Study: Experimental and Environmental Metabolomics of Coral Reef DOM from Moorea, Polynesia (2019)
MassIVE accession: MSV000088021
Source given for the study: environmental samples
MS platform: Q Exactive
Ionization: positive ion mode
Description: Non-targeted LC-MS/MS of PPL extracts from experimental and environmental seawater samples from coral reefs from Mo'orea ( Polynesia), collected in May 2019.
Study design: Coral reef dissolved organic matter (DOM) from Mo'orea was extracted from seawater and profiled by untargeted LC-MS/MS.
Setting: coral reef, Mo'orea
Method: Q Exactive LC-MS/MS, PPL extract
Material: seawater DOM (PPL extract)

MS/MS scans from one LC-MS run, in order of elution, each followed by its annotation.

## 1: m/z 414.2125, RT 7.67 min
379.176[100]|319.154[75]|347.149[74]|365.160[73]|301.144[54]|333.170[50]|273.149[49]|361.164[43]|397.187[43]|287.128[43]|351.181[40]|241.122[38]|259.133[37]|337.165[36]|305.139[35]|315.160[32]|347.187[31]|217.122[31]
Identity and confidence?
C20H32NO8+; most likely C20H28O8 as [M+NH4]+. No structure assigned. Estimated probability 0.98.
Annotated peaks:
- 397.187 C20H29O8+ (NH3 lost)
- 379.176 C20H27O7+ (H2O + NH3 lost)
- 365.160 C19H25O7+ (CH7NO lost)
- 361.164 C20H25O6+ (2 H2O + NH3 lost)
- 351.181 C19H27O6+ (CH5NO2 lost)
- 347.149 C19H23O6+ (CH9NO2 lost)
- 337.165 C18H25O6+ (C2H7NO2 lost)
- 333.170 C19H25O5+ (CH7NO3 lost)
- 319.154 C18H23O5+ (C2H9NO3 lost)
- 315.160 C19H23O4+ (CH9NO4 lost)
- 305.139 C17H21O5+
- 301.144 C18H21O4+
- 287.128 C17H19O4+
- 273.149 C17H21O3+
- 217.122 C14H17O2+

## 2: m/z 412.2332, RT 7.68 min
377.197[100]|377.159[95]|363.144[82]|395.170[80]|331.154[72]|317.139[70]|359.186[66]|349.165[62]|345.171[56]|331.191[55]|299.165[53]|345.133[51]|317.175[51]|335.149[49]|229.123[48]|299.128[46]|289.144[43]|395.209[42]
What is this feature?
C21H34NO7+; most likely C21H30O7 as [M+NH4]+. No structure assigned. Estimated probability 0.97.
Annotated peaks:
- 377.197 C21H29O6+ (H2O + NH3 lost)
- 359.186 C21H27O5+ (2 H2O + NH3 lost)
- 349.165 C19H25O6+ (C2H9NO lost)
- 345.171 C20H25O5+ (CH9NO2 lost)
- 335.149 C18H23O6+ (C3H11NO lost)
- 331.191 C20H27O4+ (CH7NO3 lost)
- 331.154 C19H23O5+ (C2H11NO2 lost)
- 317.175 C19H25O4+ (C2H9NO3 lost)
- 317.139 C18H21O5+ (C3H13NO2 lost)
- 299.165 C19H23O3+
- 299.128 C18H19O4+

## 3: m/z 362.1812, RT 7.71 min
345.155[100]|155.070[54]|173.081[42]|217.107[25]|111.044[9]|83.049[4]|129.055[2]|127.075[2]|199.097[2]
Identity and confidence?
C16H28NO8+; most likely C16H24O8 as [M+NH4]+. No structure assigned. Likely class: Carboxylic acids and derivatives. Estimated probability 0.99.
Structure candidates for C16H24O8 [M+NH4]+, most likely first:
- 1,4,11,14-tetraoxacycloicosane-5,10,15,20-tetrone, O=C1CCCCC(=O)OCCOC(=O)CCCCC(=O)OCCO1 0.44
- 1,6,11,16-tetraoxacycloicosane-2,5,12,15-tetrone, O=C1CCC(=O)OCCCCOC(=O)CCC(=O)OCCCCO1 0.03
- other 0.53
Annotated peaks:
- 345.155 C16H25O8+ (NH3 lost)
- 217.107 C10H17O5+
- 173.081 C8H13O4+
- 155.070 C8H11O3+
- 111.044 C6H7O2+

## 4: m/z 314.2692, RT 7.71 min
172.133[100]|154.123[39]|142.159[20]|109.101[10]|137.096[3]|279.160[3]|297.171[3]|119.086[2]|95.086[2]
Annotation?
Composition C18H36NO3+; not identified further. Estimated probability 0.99.
Annotated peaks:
- 172.133 C9H18NO2+
- 154.123 C9H16NO+
- 142.159 C9H20N+
- 109.101 C8H13+

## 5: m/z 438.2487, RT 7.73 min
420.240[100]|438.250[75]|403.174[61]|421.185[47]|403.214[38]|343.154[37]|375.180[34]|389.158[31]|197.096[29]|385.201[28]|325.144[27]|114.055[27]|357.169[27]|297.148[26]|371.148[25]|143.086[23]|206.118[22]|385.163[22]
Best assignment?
Composition C23H36NO7+; not identified further. Estimated probability 0.96.
Annotated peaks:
- 438.250 precursor
- 420.240 C23H34NO6+ (H2O lost)
- 385.201 C23H29O5+ (2 H2O + NH3 lost)
- 375.180 C21H27O6+ (C2H9NO lost)
- 357.169 C21H25O5+ (C2H11NO2 lost)
- 343.154 C20H23O5+ (C3H13NO2 lost)
- 325.144 C20H21O4+
- 206.118 C12H16NO2+
- 197.096 C14H13O+
- 143.086 C11H11+

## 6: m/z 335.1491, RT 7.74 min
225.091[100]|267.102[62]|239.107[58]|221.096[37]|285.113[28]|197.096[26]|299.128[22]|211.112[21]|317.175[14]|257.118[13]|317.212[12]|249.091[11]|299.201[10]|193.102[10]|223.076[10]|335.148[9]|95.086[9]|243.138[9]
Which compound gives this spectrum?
Composition C18H23O6+; not identified further. Estimated probability 0.99. Co-elutes with 2, which gives this ion as a fragment: possibly formed in the source.
Annotated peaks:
- 335.148 precursor
- 299.128 C18H19O4+ (2 H2O lost)
- 285.113 C17H17O4+ (CH6O2 lost)
- 267.102 C17H15O3+ (CH8O3 lost)
- 257.118 C16H17O3+ (C2H6O3 lost)
- 249.091 C17H13O2+ (CH10O4 lost)
- 243.138 C16H19O2+ (C2H4O4 lost)
- 239.107 C16H15O2+ (C2H8O4 lost)
- 225.091 C15H13O2+
- 223.076 C15H11O2+
- 221.096 C16H13O+
- 211.112 C15H15O+
- 197.096 C14H13O+
- 193.102 C15H13+
- 95.086 C7H11+

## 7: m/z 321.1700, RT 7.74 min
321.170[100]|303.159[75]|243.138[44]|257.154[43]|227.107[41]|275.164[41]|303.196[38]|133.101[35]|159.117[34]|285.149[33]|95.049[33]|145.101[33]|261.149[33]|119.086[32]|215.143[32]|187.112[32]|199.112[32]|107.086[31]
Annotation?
Composition C18H25O5+; not identified further. Estimated probability 1.00.
Annotated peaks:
- 321.170 precursor
- 303.159 C18H23O4+ (H2O lost)
- 285.149 C18H21O3+ (2 H2O lost)
- 275.164 C17H23O3+ (CH2O2 lost)
- 261.149 C16H21O3+ (C2H4O2 lost)
- 257.154 C17H21O2+ (CH2O2 + H2O lost)
- 243.138 C16H19O2+ (C2H6O3 lost)
- 227.107 C15H15O2+ (C3H10O3 lost)
- 215.143 C15H19O+
- 199.112 C14H15O+
- 187.112 C13H15O+
- 159.117 C12H15+
- 145.101 C11H13+
- 133.101 C10H13+
- 119.086 C9H11+
- 107.086 C8H11+
- 95.049 C6H7O+

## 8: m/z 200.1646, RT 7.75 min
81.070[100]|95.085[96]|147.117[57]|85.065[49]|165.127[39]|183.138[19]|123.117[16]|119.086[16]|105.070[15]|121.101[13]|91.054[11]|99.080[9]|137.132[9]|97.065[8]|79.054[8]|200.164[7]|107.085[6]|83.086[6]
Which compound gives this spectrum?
Composition C11H22NO2+; not identified further. Estimated probability 0.96.
Annotated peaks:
- 200.164 precursor
- 183.138 C11H19O2+ (NH3 lost)
- 165.127 C11H17O+ (H2O + NH3 lost)
- 147.117 C11H15+ (2 H2O + NH3 lost)
- 137.132 C10H17+ (CH5NO2 lost)
- 123.117 C9H15+ (C2H7NO2 lost)
- 121.101 C9H13+ (C2H9NO2 lost)
- 119.086 C9H11+ (C2H11NO2 lost)
- 107.085 C8H11+ (C3H11NO2 lost)
- 105.070 C8H9+ (C3H13NO2 lost)
- 99.080 C6H11O+
- 97.065 C6H9O+
- 95.085 C7H11+
- 91.054 C7H7+
- 85.065 C5H9O+
- 83.086 C6H11+
- 81.070 C6H9+
- 79.054 C6H7+

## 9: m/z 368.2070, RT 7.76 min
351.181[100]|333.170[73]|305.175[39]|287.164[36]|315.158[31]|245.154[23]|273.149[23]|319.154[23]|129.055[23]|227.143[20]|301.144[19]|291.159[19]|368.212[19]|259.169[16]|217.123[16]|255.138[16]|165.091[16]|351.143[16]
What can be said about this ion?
C19H30NO6+; most likely C19H26O6 as [M+NH4]+. No structure assigned. Estimated probability 0.95.
Annotated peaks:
- 351.181 C19H27O6+ (NH3 lost)
- 333.170 C19H25O5+ (H2O + NH3 lost)
- 319.154 C18H23O5+ (CH7NO lost)
- 305.175 C18H25O4+ (CH5NO2 lost)
- 301.144 C18H21O4+ (CH9NO2 lost)
- 291.159 C17H23O4+ (C2H7NO2 lost)
- 287.164 C18H23O3+ (CH7NO3 lost)
- 273.149 C17H21O3+ (C2H9NO3 lost)
- 259.169 C17H23O2+
- 255.138 C17H19O2+
- 245.154 C16H21O2+
- 227.143 C16H19O+
- 217.123 C14H17O2+
- 165.091 C10H13O2+
- 129.055 C6H9O3+

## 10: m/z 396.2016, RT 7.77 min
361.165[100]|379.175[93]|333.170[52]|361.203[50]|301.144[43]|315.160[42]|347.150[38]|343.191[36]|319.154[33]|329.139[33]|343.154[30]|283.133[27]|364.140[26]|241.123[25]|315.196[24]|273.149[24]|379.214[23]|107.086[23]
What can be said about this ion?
C20H30NO7+; most likely C20H26O7 as [M+NH4]+. No structure assigned. Estimated probability 0.97.
Annotated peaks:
- 379.175 C20H27O7+ (NH3 lost)
- 361.165 C20H25O6+ (H2O + NH3 lost)
- 347.150 C19H23O6+ (CH7NO lost)
- 343.154 C20H23O5+ (2 H2O + NH3 lost)
- 333.170 C19H25O5+ (CH5NO2 lost)
- 329.139 C19H21O5+ (CH9NO2 lost)
- 319.154 C18H23O5+ (C2H7NO2 lost)
- 315.160 C19H23O4+ (CH7NO3 lost)
- 301.144 C18H21O4+ (C2H9NO3 lost)
- 283.133 C18H19O3+
- 273.149 C17H21O3+
- 107.086 C8H11+

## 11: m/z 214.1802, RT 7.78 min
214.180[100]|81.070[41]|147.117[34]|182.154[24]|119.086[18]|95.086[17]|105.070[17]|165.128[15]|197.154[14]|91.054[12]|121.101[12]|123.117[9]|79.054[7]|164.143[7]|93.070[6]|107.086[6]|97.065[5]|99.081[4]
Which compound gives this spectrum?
Composition C12H24NO2+; not identified further. Estimated probability 1.00.
Annotated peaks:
- 214.180 precursor
- 197.154 C12H21O2+ (NH3 lost)
- 182.154 C11H20NO+ (CH4O lost)
- 165.128 C11H17O+ (CH7NO lost)
- 164.143 C11H18N+ (CH6O2 lost)
- 147.117 C11H15+ (CH9NO2 lost)
- 123.117 C9H15+ (C3H9NO2 lost)
- 121.101 C9H13+ (C3H11NO2 lost)
- 119.086 C9H11+ (C3H13NO2 lost)
- 107.086 C8H11+
- 105.070 C8H9+
- 99.081 C6H11O+
- 97.065 C6H9O+
- 95.086 C7H11+
- 93.070 C7H9+
- 91.054 C7H7+
- 81.070 C6H9+
- 79.054 C6H7+

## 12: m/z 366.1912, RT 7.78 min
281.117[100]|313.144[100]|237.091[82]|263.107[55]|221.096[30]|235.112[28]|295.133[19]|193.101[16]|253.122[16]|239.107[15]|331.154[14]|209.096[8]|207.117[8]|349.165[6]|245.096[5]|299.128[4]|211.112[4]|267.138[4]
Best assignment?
C19H28NO6+; most likely C19H24O6 as [M+NH4]+. No structure assigned. Estimated probability 0.95.
Annotated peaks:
- 349.165 C19H25O6+ (NH3 lost)
- 331.154 C19H23O5+ (H2O + NH3 lost)
- 313.144 C19H21O4+ (2 H2O + NH3 lost)
- 299.128 C18H19O4+ (CH9NO2 lost)
- 295.133 C19H19O3+ (H9NO3 lost)
- 281.117 C18H17O3+ (CH11NO3 lost)
- 263.107 C18H15O2+
- 253.122 C17H17O2+
- 239.107 C16H15O2+
- 237.091 C16H13O2+
- 235.112 C17H15O+
- 221.096 C16H13O+
- 207.117 C16H15+
- 193.101 C15H13+

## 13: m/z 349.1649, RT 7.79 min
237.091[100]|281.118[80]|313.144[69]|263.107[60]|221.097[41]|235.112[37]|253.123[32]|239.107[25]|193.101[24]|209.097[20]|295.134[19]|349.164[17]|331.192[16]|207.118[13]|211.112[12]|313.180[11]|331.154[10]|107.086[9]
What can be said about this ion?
Composition C19H25O6+; not identified further. Estimated probability 1.00.
Annotated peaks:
- 349.164 precursor
- 331.154 C19H23O5+ (H2O lost)
- 313.144 C19H21O4+ (2 H2O lost)
- 295.134 C19H19O3+ (3 H2O lost)
- 281.118 C18H17O3+ (CH8O3 lost)
- 263.107 C18H15O2+ (CH10O4 lost)
- 253.123 C17H17O2+ (C2H8O4 lost)
- 239.107 C16H15O2+
- 237.091 C16H13O2+
- 235.112 C17H15O+
- 221.097 C16H13O+
- 211.112 C15H15O+
- 207.118 C16H15+
- 107.086 C8H11+

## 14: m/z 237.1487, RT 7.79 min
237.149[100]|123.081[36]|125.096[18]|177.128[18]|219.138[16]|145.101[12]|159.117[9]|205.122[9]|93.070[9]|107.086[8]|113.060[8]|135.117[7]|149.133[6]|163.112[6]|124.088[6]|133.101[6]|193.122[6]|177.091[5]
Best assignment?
C14H21O3+; most likely C14H20O3 as [M+H]+. No structure assigned. Estimated probability 0.98.
Annotated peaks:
- 237.149 precursor
- 219.138 C14H19O2+ (H2O lost)
- 205.122 C13H17O2+ (CH4O lost)
- 193.122 C12H17O2+ (C2H4O lost)
- 177.128 C12H17O+ (C2H4O2 lost)
- 177.091 C11H13O2+ (C3H8O lost)
- 163.112 C11H15O+ (C3H6O2 lost)
- 159.117 C12H15+ (C2H6O3 lost)
- 149.133 C11H17+ (C3H4O3 lost)
- 145.101 C11H13+ (C3H8O3 lost)
- 135.117 C10H15+
- 133.101 C10H13+
- 125.096 C8H13O+
- 123.081 C8H11O+
- 113.060 C6H9O2+
- 107.086 C8H11+
- 93.070 C7H9+

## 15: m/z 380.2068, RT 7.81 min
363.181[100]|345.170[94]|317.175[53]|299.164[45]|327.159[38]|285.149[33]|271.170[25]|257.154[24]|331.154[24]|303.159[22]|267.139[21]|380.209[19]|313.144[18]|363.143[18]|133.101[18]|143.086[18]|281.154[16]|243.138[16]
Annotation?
C20H30NO6+; most likely C20H26O6 as [M+NH4]+. No structure assigned. Estimated probability 0.98.
Annotated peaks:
- 380.209 precursor
- 363.181 C20H27O6+ (NH3 lost)
- 345.170 C20H25O5+ (H2O + NH3 lost)
- 331.154 C19H23O5+ (CH7NO lost)
- 327.159 C20H23O4+ (2 H2O + NH3 lost)
- 317.175 C19H25O4+ (CH5NO2 lost)
- 313.144 C19H21O4+ (CH9NO2 lost)
- 303.159 C18H23O4+ (C2H7NO2 lost)
- 299.164 C19H23O3+ (CH7NO3 lost)
- 285.149 C18H21O3+ (C2H9NO3 lost)
- 281.154 C19H21O2+ (CH9NO4 lost)
- 271.170 C18H23O2+
- 267.139 C18H19O2+
- 257.154 C17H21O2+
- 243.138 C16H19O2+
- 143.086 C11H11+
- 133.101 C10H13+

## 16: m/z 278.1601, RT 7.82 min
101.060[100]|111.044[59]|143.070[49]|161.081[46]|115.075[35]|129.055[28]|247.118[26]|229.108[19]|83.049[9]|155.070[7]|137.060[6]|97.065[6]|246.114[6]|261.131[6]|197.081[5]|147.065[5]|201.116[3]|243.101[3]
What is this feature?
C12H24NO6+; most likely C12H20O6 as [M+NH4]+. No structure assigned. Estimated probability 0.98.
Structure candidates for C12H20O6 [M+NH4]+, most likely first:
- O=C(O)CCCCCC(=O)OCCCCC(=O)O (in silico) 0.10
- 6-(5-carboxypentoxy)-6-oxohexanoic acid, O=C(O)CCCCCOC(=O)CCCCC(=O)O 0.05
- other 0.85
Annotated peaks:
- 247.118 C11H19O6+ (CH5N lost)
- 229.108 C11H17O5+ (CH7NO lost)
- 197.081 C10H13O4+ (C2H11NO2 lost)
- 161.081 C7H13O4+
- 147.065 C6H11O4+
- 143.070 C7H11O3+
- 137.060 C8H9O2+
- 129.055 C6H9O3+
- 115.075 C6H11O2+
- 111.044 C6H7O2+
- 101.060 C5H9O2+
- 97.065 C6H9O+
- 83.049 C5H7O+

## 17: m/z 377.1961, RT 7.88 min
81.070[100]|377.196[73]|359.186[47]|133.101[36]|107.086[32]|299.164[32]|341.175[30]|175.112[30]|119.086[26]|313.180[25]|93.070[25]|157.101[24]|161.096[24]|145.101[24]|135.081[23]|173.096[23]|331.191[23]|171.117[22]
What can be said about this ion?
Composition C21H29O6+; not identified further. May be an in-source fragment. Estimated probability 1.00.
Annotated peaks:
- 377.196 precursor
- 359.186 C21H27O5+ (H2O lost)
- 341.175 C21H25O4+ (2 H2O lost)
- 331.191 C20H27O4+ (CH2O2 lost)
- 313.180 C20H25O3+ (CH2O2 + H2O lost)
- 299.164 C19H23O3+ (C2H6O3 lost)
- 175.112 C12H15O+
- 173.096 C12H13O+
- 171.117 C13H15+
- 161.096 C11H13O+
- 157.101 C12H13+
- 145.101 C11H13+
- 135.081 C9H11O+
- 133.101 C10H13+
- 119.086 C9H11+
- 107.086 C8H11+
- 93.070 C7H9+
- 81.070 C6H9+

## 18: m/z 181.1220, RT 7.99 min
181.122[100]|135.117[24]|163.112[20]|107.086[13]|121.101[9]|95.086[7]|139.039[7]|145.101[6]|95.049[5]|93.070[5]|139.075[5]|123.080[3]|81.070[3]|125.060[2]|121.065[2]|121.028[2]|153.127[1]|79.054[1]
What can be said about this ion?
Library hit: Dihydroactinidiolide; C11H16O2; [M+H]+; CC1(C)CCCC2(C)OC(=O)C=C12. Compound class: Benzofurans.
Annotated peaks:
- 181.122 precursor
- 163.112 C11H15O+ (H2O lost)
- 153.127 C10H17O+ (CO lost)
- 145.101 C11H13+ (2 H2O lost)
- 139.075 C8H11O2+ (C3H6 lost)
- 135.117 C10H15+ (CH2O2 lost)
- 125.060 C7H9O2+ (C4H8 lost)
- 123.080 C8H11O+ (C3H6O lost)
- 121.101 C9H13+ (C2H4O2 lost)
- 121.065 C8H9O+ (C3H8O lost)
- 107.086 C8H11+ (C3H6O2 lost)
- 95.086 C7H11+ (C4H6O2 lost)
- 93.070 C7H9+ (C4H8O2 lost)
- 81.070 C6H9+
- 79.054 C6H7+

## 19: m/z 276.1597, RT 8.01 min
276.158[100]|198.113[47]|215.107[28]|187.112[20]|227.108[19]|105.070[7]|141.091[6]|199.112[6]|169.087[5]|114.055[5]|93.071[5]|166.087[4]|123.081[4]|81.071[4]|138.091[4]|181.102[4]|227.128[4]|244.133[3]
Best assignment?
Composition C16H22NO3+; not identified further. Estimated probability 0.99.
Annotated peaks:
- 276.158 precursor
- 244.133 C15H18NO2+ (CH4O lost)
- 227.108 C15H15O2+ (CH7NO lost)
- 215.107 C14H15O2+ (C2H7NO lost)
- 199.112 C14H15O+ (C2H7NO2 lost)
- 198.113 C10H16NO3+ (C6H6 lost)
- 187.112 C13H15O+ (C3H7NO2 lost)
- 181.102 C14H13+ (C2H9NO3 lost)
- 169.087 C9H13O3+
- 166.087 C9H12NO2+
- 141.091 C8H13O2+
- 138.091 C8H12NO+
- 123.081 C8H11O+
- 114.055 C5H8NO2+
- 105.070 C8H9+

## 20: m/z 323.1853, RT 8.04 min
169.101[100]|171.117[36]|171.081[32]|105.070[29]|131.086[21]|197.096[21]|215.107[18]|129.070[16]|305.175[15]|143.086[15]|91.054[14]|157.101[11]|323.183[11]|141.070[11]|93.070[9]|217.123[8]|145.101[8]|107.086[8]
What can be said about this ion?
Composition C18H27O5+; not identified further. Estimated probability 1.00.
Annotated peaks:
- 323.183 precursor
- 305.175 C18H25O4+ (H2O lost)
- 217.123 C14H17O2+
- 171.117 C13H15+
- 171.081 C12H11O+
- 169.101 C13H13+
- 157.101 C12H13+
- 145.101 C11H13+
- 143.086 C11H11+
- 141.070 C11H9+
- 131.086 C10H11+
- 129.070 C10H9+
- 107.086 C8H11+
- 105.070 C8H9+
- 93.070 C7H9+
- 91.054 C7H7+

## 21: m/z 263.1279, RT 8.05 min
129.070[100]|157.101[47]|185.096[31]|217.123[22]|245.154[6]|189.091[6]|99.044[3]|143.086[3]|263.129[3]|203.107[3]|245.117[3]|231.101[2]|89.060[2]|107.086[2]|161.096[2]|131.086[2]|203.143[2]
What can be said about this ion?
Composition C15H19O4+; not identified further. Estimated probability 1.00.
Annotated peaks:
- 263.129 precursor
- 217.123 C14H17O2+ (CH2O2 lost)
- 189.091 C12H13O2+ (C3H6O2 lost)
- 185.096 C13H13O+ (C2H6O3 lost)
- 157.101 C12H13+
- 129.070 C10H9+

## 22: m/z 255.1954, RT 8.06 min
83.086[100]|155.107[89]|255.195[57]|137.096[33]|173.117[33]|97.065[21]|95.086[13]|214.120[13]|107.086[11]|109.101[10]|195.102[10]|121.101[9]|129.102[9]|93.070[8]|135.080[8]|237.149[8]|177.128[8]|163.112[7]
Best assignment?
Composition C15H27O3+; not identified further. Estimated probability 1.00.
Annotated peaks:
- 255.195 precursor
- 177.128 C12H17O+ (C3H10O2 lost)
- 173.117 C9H17O3+ (C6H10 lost)
- 155.107 C9H15O2+
- 137.096 C9H13O+
- 135.080 C9H11O+
- 121.101 C9H13+
- 109.101 C8H13+
- 107.086 C8H11+
- 97.065 C6H9O+
- 95.086 C7H11+
- 93.070 C7H9+
- 83.086 C6H11+

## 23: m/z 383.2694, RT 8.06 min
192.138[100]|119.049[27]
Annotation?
Composition C24H35N2O2+; not identified further. Estimated probability 0.97.
Annotated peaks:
- 192.138 C12H18NO+
- 119.049 C8H7O+

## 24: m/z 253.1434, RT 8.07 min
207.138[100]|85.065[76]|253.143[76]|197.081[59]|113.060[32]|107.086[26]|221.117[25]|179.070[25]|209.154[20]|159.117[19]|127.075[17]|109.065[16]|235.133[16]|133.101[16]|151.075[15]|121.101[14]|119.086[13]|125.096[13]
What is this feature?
C14H21O4+; most likely C14H20O4 as [M+H]+. No structure assigned. Estimated probability 0.87.
Annotated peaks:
- 253.143 precursor
- 235.133 C14H19O3+ (H2O lost)
- 221.117 C13H17O3+ (CH4O lost)
- 209.154 C13H21O2+ (CO2 lost)
- 207.138 C13H19O2+ (CH2O2 lost)
- 197.081 C10H13O4+ (C4H8 lost)
- 179.070 C10H11O3+ (C4H10O lost)
- 159.117 C12H15+ (C2H6O4 lost)
- 151.075 C9H11O2+
- 133.101 C10H13+
- 127.075 C7H11O2+
- 125.096 C8H13O+
- 121.101 C9H13+
- 119.086 C9H11+
- 113.060 C6H9O2+
- 109.065 C7H9O+
- 107.086 C8H11+
- 85.065 C5H9O+

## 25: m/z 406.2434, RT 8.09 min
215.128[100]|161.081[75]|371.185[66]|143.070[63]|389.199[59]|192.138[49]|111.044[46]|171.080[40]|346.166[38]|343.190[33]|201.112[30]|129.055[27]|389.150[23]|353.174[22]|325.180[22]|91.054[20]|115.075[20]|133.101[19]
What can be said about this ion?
Composition C19H36NO8+; not identified further. Estimated probability 0.98.
Annotated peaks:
- 215.128 C11H19O4+
- 201.112 C10H17O4+
- 192.138 C12H18NO+
- 171.080 C12H11O+
- 161.081 C7H13O4+
- 143.070 C7H11O3+
- 133.101 C10H13+
- 129.055 C6H9O3+
- 115.075 C6H11O2+
- 111.044 C6H7O2+
- 91.054 C7H7+

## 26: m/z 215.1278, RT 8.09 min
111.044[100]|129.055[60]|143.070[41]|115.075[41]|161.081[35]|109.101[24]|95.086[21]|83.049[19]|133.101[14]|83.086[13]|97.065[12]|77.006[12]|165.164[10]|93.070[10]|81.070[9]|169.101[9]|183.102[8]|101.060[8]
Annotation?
Composition C11H19O4+; not identified further. Estimated probability 1.00.
Annotated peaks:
- 183.102 C10H15O3+ (CH4O lost)
- 161.081 C7H13O4+ (C4H6 lost)
- 143.070 C7H11O3+ (C4H8O lost)
- 133.101 C10H13+ (CH6O4 lost)
- 129.055 C6H9O3+ (C5H10O lost)
- 115.075 C6H11O2+
- 111.044 C6H7O2+
- 109.101 C8H13+
- 101.060 C5H9O2+
- 97.065 C6H9O+
- 95.086 C7H11+
- 93.070 C7H9+
- 83.086 C6H11+
- 83.049 C5H7O+
- 81.070 C6H9+

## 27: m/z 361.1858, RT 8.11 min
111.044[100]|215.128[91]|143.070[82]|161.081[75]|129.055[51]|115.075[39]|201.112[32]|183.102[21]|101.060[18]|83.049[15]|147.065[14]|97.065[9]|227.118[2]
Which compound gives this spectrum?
C17H29O8+; most likely C17H28O8 as [M+H]+. No structure assigned. Estimated probability 0.97.
Annotated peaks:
- 215.128 C11H19O4+
- 201.112 C10H17O4+
- 183.102 C10H15O3+
- 161.081 C7H13O4+
- 147.065 C6H11O4+
- 143.070 C7H11O3+
- 129.055 C6H9O3+
- 115.075 C6H11O2+
- 111.044 C6H7O2+
- 101.060 C5H9O2+
- 97.065 C6H9O+
- 83.049 C5H7O+

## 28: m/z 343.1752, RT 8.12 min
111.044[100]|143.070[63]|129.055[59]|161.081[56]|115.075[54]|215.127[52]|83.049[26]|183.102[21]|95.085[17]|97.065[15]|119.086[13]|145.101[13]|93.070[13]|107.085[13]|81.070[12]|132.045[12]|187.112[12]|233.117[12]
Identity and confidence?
Composition C17H27O7+; not identified further. Estimated probability 0.99.
Annotated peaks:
- 233.117 C14H17O3+
- 215.127 C11H19O4+
- 187.112 C13H15O+
- 183.102 C10H15O3+
- 161.081 C7H13O4+
- 145.101 C11H13+
- 143.070 C7H11O3+
- 129.055 C6H9O3+
- 119.086 C9H11+
- 115.075 C6H11O2+
- 111.044 C6H7O2+
- 107.085 C8H11+
- 97.065 C6H9O+
- 95.085 C7H11+
- 93.070 C7H9+
- 83.049 C5H7O+
- 81.070 C6H9+

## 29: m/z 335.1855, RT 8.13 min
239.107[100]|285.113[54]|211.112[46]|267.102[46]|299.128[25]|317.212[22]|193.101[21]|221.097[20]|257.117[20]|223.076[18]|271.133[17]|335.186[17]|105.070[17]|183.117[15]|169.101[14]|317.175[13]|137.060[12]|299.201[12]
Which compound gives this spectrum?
Composition C19H27O5+; not identified further. Estimated probability 0.95.
Annotated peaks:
- 335.186 precursor
- 317.175 C19H25O4+ (H2O lost)
- 271.133 C17H19O3+ (C2H8O2 lost)
- 257.117 C16H17O3+ (C3H10O2 lost)
- 239.107 C16H15O2+ (C3H12O3 lost)
- 221.097 C16H13O+
- 183.117 C14H15+
- 169.101 C13H13+
- 137.060 C8H9O2+
- 105.070 C8H9+
